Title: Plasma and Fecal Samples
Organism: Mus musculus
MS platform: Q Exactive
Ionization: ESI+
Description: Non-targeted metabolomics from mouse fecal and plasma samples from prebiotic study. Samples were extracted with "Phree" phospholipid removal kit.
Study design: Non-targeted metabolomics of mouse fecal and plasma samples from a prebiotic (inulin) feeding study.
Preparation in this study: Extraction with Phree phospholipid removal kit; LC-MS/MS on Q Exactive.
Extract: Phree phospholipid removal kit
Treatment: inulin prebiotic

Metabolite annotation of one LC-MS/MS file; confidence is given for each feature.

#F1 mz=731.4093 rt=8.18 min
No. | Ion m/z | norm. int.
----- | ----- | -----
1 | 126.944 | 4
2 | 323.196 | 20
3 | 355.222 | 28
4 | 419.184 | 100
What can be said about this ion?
Unassigned.

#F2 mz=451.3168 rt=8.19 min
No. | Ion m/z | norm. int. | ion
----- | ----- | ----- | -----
1 | 83.086 | 4 | C6H11+
2 | 84.081 | 14 | C5H10N+
3 | 97.102 | 15 | C7H13+
4 | 107.086 | 7 | C8H11+
5 | 125.096 | 20 | C8H13O+
6 | 130.086 | 7 | C6H12NO2+
7 | 135.081 | 5 | C9H11O+
8 | 138.128 | 8 | C9H16N+
9 | 203.128 | 4 | C10H19O4+
10 | 204.175 | 100 | C14H22N+
11 | 221.201 | 4 | C14H25N2+
12 | 222.185 | 5 | C14H24NO+
13 | 258.185 | 11 | C17H24NO+ loss of C8H19NO4
14 | 267.207 | 100 | C15H27N2O2+ loss of C10H16O3
15 | 275.212 | 6 | C17H27N2O+ loss of C8H16O4
16 | 276.196 | 40 | C17H26NO2+ loss of C8H17NO3
17 | 290.211 | 62 | C18H28NO2+ loss of C7H15NO3
18 | 321.217 | 12 | C18H29N2O3+ loss of C7H14O2
19 | 353.244 | 64 | C19H33N2O4+ loss of C6H10O
20 | 401.280 | 5 | C24H37N2O3+ loss of CH6O2
21 | 419.290 | 8 | C24H39N2O4+ loss of CH4O
22 | 451.317 | 87 | C25H43N2O5+ precursor
Identity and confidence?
C25H43N2O5+; most likely C25H42N2O5 as [M+H]+. No structure assigned.

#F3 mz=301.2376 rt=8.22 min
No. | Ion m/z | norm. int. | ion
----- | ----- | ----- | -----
1 | 79.055 | 9 | C6H7+
2 | 81.071 | 44 | C6H9+
3 | 83.086 | 8 | C6H11+
4 | 93.070 | 11 | C7H9+
5 | 95.086 | 49 | C7H11+
6 | 97.102 | 16 | C7H13+
7 | 107.086 | 15 | C8H11+ loss of C9H22O4
8 | 109.102 | 55 | C8H13+ loss of C9H20O4
9 | 121.101 | 19 | C9H13+ loss of C8H20O4
10 | 123.117 | 27 | C9H15+ loss of C8H18O4
11 | 125.096 | 13 | C8H13O+ loss of C9H20O3
12 | 133.101 | 13 | C10H13+ loss of C7H20O4
13 | 135.117 | 17 | C10H15+ loss of C7H18O4
14 | 145.101 | 8 | C11H13+ loss of C6H20O4
15 | 149.133 | 9 | C11H17+ loss of C6H16O4
16 | 159.117 | 9 | C12H15+ loss of C5H18O4
17 | 173.133 | 8 | 
18 | 205.195 | 10 | C15H25+ loss of C2H8O4
19 | 215.180 | 27 | C16H23+ loss of CH10O4
20 | 233.190 | 32 | C16H25O+ loss of CH8O3
21 | 251.201 | 100 | C16H27O2+ loss of CH6O2
22 | 269.211 | 25 | C16H29O3+ loss of CH4O
Identity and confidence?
C17H33O4+; most likely C17H32O4 as [M+H]+. No structure assigned.
Ranked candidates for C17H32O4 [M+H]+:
- methyl 16-hydroxy-9-oxohexadecanoate, COC(=O)CCCCCCCC(=O)CCCCCCCO (49%)
- methyl 16-hydroxy-8-oxohexadecanoate, COC(=O)CCCCCCC(=O)CCCCCCCCO (5%)
- something else (46%)

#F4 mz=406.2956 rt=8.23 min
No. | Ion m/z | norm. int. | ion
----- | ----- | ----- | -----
1 | 145.101 | 9 | C11H13+
2 | 147.117 | 24 | C11H15+
3 | 161.133 | 4 | C12H17+
4 | 165.127 | 5 | C11H17O+
5 | 199.148 | 4 | 
6 | 211.148 | 4 | 
7 | 213.164 | 4 | C16H21+ loss of C8H19NO4
8 | 307.242 | 9 | C23H31+ loss of CH9NO4
9 | 325.253 | 74 | C23H33O+ loss of CH7NO3
10 | 335.237 | 10 | C24H31O+ loss of H9NO3
11 | 353.247 | 22 | C24H33O2+ loss of 2 H2O + NH3
12 | 371.258 | 100 | C24H35O3+ loss of H2O + NH3
13 | 389.269 | 18 | C24H37O4+ loss of NH3
Which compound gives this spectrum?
Composition C24H40NO4+; not identified further.

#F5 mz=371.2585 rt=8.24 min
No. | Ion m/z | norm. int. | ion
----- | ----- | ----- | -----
1 | 95.086 | 5 | C7H11+
2 | 105.070 | 8 | C8H9+
3 | 107.086 | 7 | C8H11+
4 | 119.086 | 7 | C9H11+
5 | 133.101 | 7 | C10H13+
6 | 145.101 | 29 | C11H13+
7 | 147.117 | 77 | C11H15+
8 | 157.101 | 4 | C12H13+
9 | 159.117 | 9 | C12H15+
10 | 161.133 | 9 | C12H17+
11 | 165.127 | 10 | C11H17O+
12 | 185.133 | 4 | C14H17+ loss of C10H18O3
13 | 197.133 | 8 | C15H17+ loss of C9H18O3
14 | 199.148 | 12 | C15H19+ loss of C9H16O3
15 | 211.148 | 9 | C16H19+ loss of C8H16O3
16 | 213.164 | 10 | C16H21+ loss of C8H14O3
17 | 243.138 | 5 | C16H19O2+ loss of C8H16O
18 | 307.242 | 18 | C23H31+ loss of CH2O2 + H2O
19 | 325.253 | 100 | C23H33O+ loss of CH2O2
20 | 335.237 | 15 | C24H31O+ loss of 2 H2O
21 | 353.248 | 26 | C24H33O2+ loss of H2O
22 | 371.258 | 37 | C24H35O3+ precursor
Annotation?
Composition C24H35O3+; not identified further. Class: Steroids and steroid derivatives. May be an in-source fragment.

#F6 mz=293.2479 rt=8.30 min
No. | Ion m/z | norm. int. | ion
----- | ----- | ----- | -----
1 | 79.055 | 11 | C6H7+
2 | 81.071 | 100 | C6H9+
3 | 83.086 | 9 | C6H11+
4 | 93.070 | 15 | C7H9+
5 | 95.086 | 100 | C7H11+ loss of C12H22O2
6 | 107.086 | 15 | C8H11+ loss of C11H22O2
7 | 109.102 | 44 | C8H13+ loss of C11H20O2
8 | 121.101 | 15 | C9H13+ loss of C10H20O2
9 | 123.117 | 24 | C9H15+ loss of C10H18O2
10 | 131.086 | 11 | C10H11+ loss of C9H22O2
11 | 133.101 | 8 | C10H13+ loss of C9H20O2
12 | 135.117 | 14 | C10H15+ loss of C9H18O2
13 | 137.133 | 15 | C10H17+ loss of C9H16O2
14 | 145.101 | 9 | C11H13+ loss of C8H20O2
15 | 149.133 | 10 | C11H17+ loss of C8H16O2
16 | 151.112 | 13 | C10H15O+ loss of C9H18O
17 | 159.117 | 11 | C12H15+ loss of C7H18O2
18 | 173.133 | 16 | 
19 | 177.128 | 9 | C12H17O+ loss of C7H16O
20 | 243.211 | 11 | C18H27+ loss of CH6O2
21 | 261.221 | 11 | C18H29O+ loss of CH4O
22 | 293.247 | 18 | C19H33O2+ precursor
What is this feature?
C19H33O2+; most likely C19H32O2 as [M+H]+. No structure assigned.

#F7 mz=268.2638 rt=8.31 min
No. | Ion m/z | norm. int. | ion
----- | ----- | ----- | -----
1 | 79.055 | 3 | C6H7+ loss of C11H27NO
2 | 81.071 | 5 | C6H9+ loss of C11H25NO
3 | 82.066 | 2 | C5H8N+ loss of C12H26O
4 | 83.086 | 4 | C6H11+ loss of C11H23NO
5 | 93.070 | 4 | C7H9+ loss of C10H25NO
6 | 95.086 | 6 | C7H11+ loss of C10H23NO
7 | 97.102 | 3 | C7H13+ loss of C10H21NO
8 | 107.086 | 5 | C8H11+ loss of C9H23NO
9 | 109.102 | 4 | C8H13+ loss of C9H21NO
10 | 121.102 | 3 | C9H13+ loss of C8H21NO
11 | 135.081 | 7 | 
12 | 135.117 | 2 | C10H15+ loss of C7H19NO
13 | 136.062 | 10 | 
14 | 160.046 | 2 | 
15 | 169.052 | 6 | 
16 | 178.058 | 3 | 
17 | 224.124 | 1 | 
18 | 227.083 | 2 | 
19 | 236.088 | 2 | 
20 | 238.253 | 13 | C16H32N+ loss of CH2O
21 | 250.253 | 10 | C17H32N+ loss of H2O
22 | 268.264 | 100 | C17H34NO+ precursor
Annotation?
Composition C17H34NO+; not identified further.

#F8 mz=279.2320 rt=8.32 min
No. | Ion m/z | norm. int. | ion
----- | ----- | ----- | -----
1 | 79.055 | 9 | C6H7+
2 | 81.071 | 73 | C6H9+ loss of C12H22O2
3 | 85.102 | 19 | C6H13+ loss of C12H18O2
4 | 91.055 | 8 | C7H7+ loss of C11H24O2
5 | 93.071 | 12 | C7H9+ loss of C11H22O2
6 | 95.086 | 71 | C7H11+ loss of C11H20O2
7 | 99.081 | 22 | C6H11O+ loss of C12H20O
8 | 107.086 | 13 | C8H11+ loss of C10H20O2
9 | 109.102 | 28 | C8H13+ loss of C10H18O2
10 | 113.097 | 21 | C7H13O+ loss of C11H18O
11 | 121.102 | 13 | C9H13+ loss of C9H18O2
12 | 123.117 | 16 | C9H15+ loss of C9H16O2
13 | 133.101 | 14 | C10H13+ loss of C8H18O2
14 | 135.117 | 11 | C10H15+ loss of C8H16O2
15 | 137.133 | 15 | C10H17+ loss of C8H14O2
16 | 147.117 | 22 | C11H15+ loss of C7H16O2
17 | 149.133 | 10 | C11H17+ loss of C7H14O2
18 | 163.148 | 9 | C12H19+ loss of C6H12O2
19 | 165.128 | 8 | C11H17O+ loss of C7H14O
20 | 173.133 | 8 | 
21 | 261.221 | 17 | C18H29O+ loss of H2O
22 | 279.232 | 100 | C18H31O2+ precursor
Identity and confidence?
Composition C18H31O2+; not identified further.

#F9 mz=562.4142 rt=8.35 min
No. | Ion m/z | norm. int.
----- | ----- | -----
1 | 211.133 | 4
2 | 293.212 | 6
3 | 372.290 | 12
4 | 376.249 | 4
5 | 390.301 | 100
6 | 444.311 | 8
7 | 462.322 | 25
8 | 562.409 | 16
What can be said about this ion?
Unassigned.

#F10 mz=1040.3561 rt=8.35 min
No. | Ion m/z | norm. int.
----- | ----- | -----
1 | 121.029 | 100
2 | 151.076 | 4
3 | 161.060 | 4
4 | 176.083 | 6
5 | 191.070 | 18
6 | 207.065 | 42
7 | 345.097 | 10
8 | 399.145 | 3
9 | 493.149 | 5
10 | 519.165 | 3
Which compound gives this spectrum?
Unassigned.

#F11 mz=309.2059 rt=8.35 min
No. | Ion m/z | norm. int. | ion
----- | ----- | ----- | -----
1 | 79.055 | 19 | C6H7+
2 | 81.071 | 34 | C6H9+
3 | 93.070 | 34 | C7H9+
4 | 95.086 | 29 | C7H11+
5 | 99.081 | 30 | C6H11O+
6 | 107.086 | 27 | C8H11+
7 | 109.102 | 20 | C8H13+
8 | 119.086 | 16 | C9H11+ loss of C9H18O4
9 | 121.102 | 20 | C9H13+ loss of C9H16O4
10 | 123.081 | 15 | C8H11O+ loss of C10H18O3
11 | 125.096 | 17 | C8H13O+ loss of C10H16O3
12 | 133.101 | 15 | C10H13+ loss of C8H16O4
13 | 135.117 | 21 | C10H15+ loss of C8H14O4
14 | 147.117 | 15 | C11H15+ loss of C7H14O4
15 | 151.112 | 15 | C10H15O+ loss of C8H14O3
16 | 193.122 | 20 | 
17 | 245.190 | 16 | C17H25O+ loss of CH2O2 + H2O
18 | 263.200 | 18 | C17H27O2+ loss of CH2O2
19 | 273.185 | 27 | C18H25O2+ loss of 2 H2O
20 | 277.216 | 31 | 
21 | 291.196 | 100 | C18H27O3+ loss of H2O
22 | 309.206 | 71 | C18H29O4+ precursor
Which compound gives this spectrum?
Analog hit: FA 18:2;O3 | [M+H-2H2O]+ | delta +15.9949 | +O. That gives C18H29O4+. Suggests an extra oxygen (hydroxylated or oxidized form). The formula is firmer than the structure.

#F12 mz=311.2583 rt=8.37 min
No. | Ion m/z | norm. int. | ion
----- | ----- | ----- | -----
1 | 79.055 | 15 | C6H7+
2 | 81.071 | 95 | C6H9+
3 | 83.086 | 18 | C6H11+
4 | 91.055 | 11 | C7H7+
5 | 93.070 | 21 | C7H9+
6 | 95.086 | 100 | C7H11+
7 | 97.102 | 13 | C7H13+
8 | 105.070 | 10 | C8H9+
9 | 107.086 | 19 | C8H11+
10 | 109.102 | 53 | C8H13+
11 | 119.086 | 15 | C9H11+ loss of C10H24O3
12 | 121.101 | 37 | C9H13+ loss of C10H22O3
13 | 123.117 | 24 | C9H15+ loss of C10H20O3
14 | 133.101 | 18 | C10H13+ loss of C9H22O3
15 | 135.117 | 27 | C10H15+ loss of C9H20O3
16 | 147.117 | 22 | C11H15+ loss of C8H20O3
17 | 149.133 | 10 | C11H17+ loss of C8H18O3
18 | 161.133 | 24 | C12H17+ loss of C7H18O3
19 | 179.143 | 11 | C12H19O+ loss of C7H16O2
20 | 243.211 | 11 | C18H27+ loss of CH8O3
21 | 261.221 | 20 | C18H29O+ loss of CH6O2
22 | 279.232 | 19 | C18H31O2+ loss of CH4O
What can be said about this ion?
Composition C19H35O3+; not identified further.

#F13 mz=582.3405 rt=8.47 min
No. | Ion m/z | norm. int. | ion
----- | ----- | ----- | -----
1 | 146.060 | 100 | C9H8NO+
2 | 162.055 | 3 | 
3 | 174.055 | 50 | C10H8NO2+
4 | 192.066 | 71 | C10H10NO3+
5 | 355.264 | 5 | C24H35O2+
Annotation?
C34H48NO7+; most likely C34H47NO7 as [M+H]+. No structure assigned. Class: Steroids and steroid derivatives.
Ranked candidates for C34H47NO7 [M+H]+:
- CC(CCC(=O)O)C1CCC2C3C(O)CC4CC(OC(=O)CC5C(=O)Nc6ccccc65)CCC4(C)C3CC(O)C12C (in silico) (17%)
- something else (83%)

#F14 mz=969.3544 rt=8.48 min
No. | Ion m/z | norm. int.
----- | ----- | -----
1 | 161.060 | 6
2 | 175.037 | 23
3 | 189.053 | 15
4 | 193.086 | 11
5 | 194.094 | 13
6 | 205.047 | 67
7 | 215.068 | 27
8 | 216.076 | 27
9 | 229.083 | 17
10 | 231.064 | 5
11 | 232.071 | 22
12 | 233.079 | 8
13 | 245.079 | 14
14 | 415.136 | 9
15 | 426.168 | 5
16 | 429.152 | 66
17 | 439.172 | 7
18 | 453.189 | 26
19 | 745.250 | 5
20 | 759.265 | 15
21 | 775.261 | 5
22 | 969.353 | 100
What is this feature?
Unassigned.

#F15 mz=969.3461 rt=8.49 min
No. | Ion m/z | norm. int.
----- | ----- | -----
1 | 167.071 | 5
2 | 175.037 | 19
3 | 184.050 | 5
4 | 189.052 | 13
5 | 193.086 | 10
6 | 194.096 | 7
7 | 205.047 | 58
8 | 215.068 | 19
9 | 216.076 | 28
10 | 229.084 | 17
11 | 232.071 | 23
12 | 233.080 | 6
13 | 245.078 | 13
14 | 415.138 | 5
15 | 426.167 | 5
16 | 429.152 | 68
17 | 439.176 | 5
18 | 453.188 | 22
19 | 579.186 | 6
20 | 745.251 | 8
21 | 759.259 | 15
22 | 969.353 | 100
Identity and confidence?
No annotation.

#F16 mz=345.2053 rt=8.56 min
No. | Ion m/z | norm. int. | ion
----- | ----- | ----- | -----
1 | 121.029 | 17 | C7H5O2+
2 | 187.076 | 6 | C12H11O2+ loss of C9H18O2
3 | 203.107 | 92 | C13H15O2+ loss of C8H14O2
4 | 215.107 | 7 | C14H15O2+ loss of C7H14O2
5 | 229.122 | 7 | C15H17O2+ loss of C6H12O2
6 | 243.138 | 13 | C16H19O2+ loss of C5H10O2
7 | 243.175 | 13 | C17H23O+ loss of C4H6O3
8 | 285.185 | 13 | C19H25O2+ loss of C2H4O2
9 | 313.107 | 12 | 
10 | 345.206 | 100 | C21H29O4+ precursor
Best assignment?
C21H29O4+; most likely C21H28O4 as [M+H]+. No structure assigned.
Ranked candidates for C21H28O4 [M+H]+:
- COC(=O)C1(C)CCCC2(C)c3cc(O)c(C(C)C)cc3C(=O)CC12 (13%)
- COC(=O)C1(C)CCCC2(C)c3cc(OC)c(C(C)=O)cc3CCC12 (10%)
- COC(=O)C1(C)CCCC2(C)c3ccc(C(C)C)cc3OC(=O)CC12 (5%)
- something else (72%)

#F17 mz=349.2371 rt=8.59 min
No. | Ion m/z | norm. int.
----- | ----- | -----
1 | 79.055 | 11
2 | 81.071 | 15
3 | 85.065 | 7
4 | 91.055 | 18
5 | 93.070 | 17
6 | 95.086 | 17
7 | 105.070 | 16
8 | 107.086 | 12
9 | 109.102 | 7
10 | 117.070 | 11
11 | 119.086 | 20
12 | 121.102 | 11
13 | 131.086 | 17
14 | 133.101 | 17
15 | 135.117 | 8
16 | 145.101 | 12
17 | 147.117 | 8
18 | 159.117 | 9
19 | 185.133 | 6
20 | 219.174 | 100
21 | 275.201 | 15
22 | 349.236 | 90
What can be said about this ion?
Not annotated.

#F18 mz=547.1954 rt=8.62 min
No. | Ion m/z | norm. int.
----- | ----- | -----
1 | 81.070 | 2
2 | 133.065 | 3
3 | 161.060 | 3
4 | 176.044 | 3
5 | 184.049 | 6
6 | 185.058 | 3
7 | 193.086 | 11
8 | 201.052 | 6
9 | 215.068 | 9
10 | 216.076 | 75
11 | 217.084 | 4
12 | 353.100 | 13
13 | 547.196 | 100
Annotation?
Unknown.

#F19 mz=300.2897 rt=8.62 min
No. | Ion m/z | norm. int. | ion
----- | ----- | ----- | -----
1 | 79.055 | 17 | C6H7+
2 | 81.071 | 28 | C6H9+
3 | 83.086 | 10 | C6H11+
4 | 93.070 | 16 | C7H9+
5 | 95.086 | 28 | C7H11+
6 | 97.065 | 4 | C6H9O+
7 | 97.102 | 7 | C7H13+
8 | 107.086 | 18 | C8H11+ loss of C10H27NO2
9 | 109.102 | 13 | C8H13+ loss of C10H25NO2
10 | 114.092 | 3 | 
11 | 121.101 | 20 | C9H13+ loss of C9H25NO2
12 | 123.117 | 7 | C9H15+ loss of C9H23NO2
13 | 125.096 | 8 | C8H13O+ loss of C10H25NO
14 | 135.117 | 12 | C10H15+ loss of C8H23NO2
15 | 149.133 | 3 | 
16 | 264.269 | 8 | C18H34N+ loss of 2 H2O
17 | 265.216 | 4 | 
18 | 282.279 | 100 | C18H36NO+ loss of H2O
19 | 300.290 | 34 | C18H38NO2+ precursor
Identity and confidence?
C18H38NO2+; most likely C18H37NO2 as [M+H]+. No structure assigned.

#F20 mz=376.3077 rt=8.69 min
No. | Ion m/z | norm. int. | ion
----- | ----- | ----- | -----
1 | 76.040 | 6 | C2H6NO2+
2 | 81.071 | 13 | C6H9+
3 | 83.086 | 7 | C6H11+
4 | 88.040 | 12 | C3H6NO2+
5 | 93.071 | 7 | C7H9+
6 | 95.086 | 14 | C7H11+
7 | 96.045 | 98 | C5H6NO+
8 | 107.086 | 7 | C8H11+
9 | 109.102 | 7 | C8H13+
10 | 118.050 | 100 | C4H8NO3+
11 | 135.117 | 6 | C10H15+
12 | 149.133 | 6 | C11H17+
13 | 159.117 | 6 | C12H15+
14 | 177.128 | 5 | C12H17O+ loss of C8H25NO4
15 | 241.178 | 9 | 
16 | 282.279 | 10 | C18H36NO+ loss of C2H6O4
17 | 310.274 | 10 | C19H36NO2+ loss of CH6O3
18 | 312.291 | 6 | C19H38NO2+ loss of CH2O2 + H2O
19 | 335.220 | 17 | 
20 | 340.289 | 12 | 
21 | 358.285 | 26 | 
22 | 376.308 | 31 | C20H42NO5+ precursor
Annotation?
C20H42NO5+; most likely C20H41NO5 as [M+H]+. No structure assigned.
Ranked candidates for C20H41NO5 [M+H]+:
- CCCCCCCCCCCCCCC(O)C(O)C(CO)NCC(=O)O (in silico) (15%)
- something else (85%)
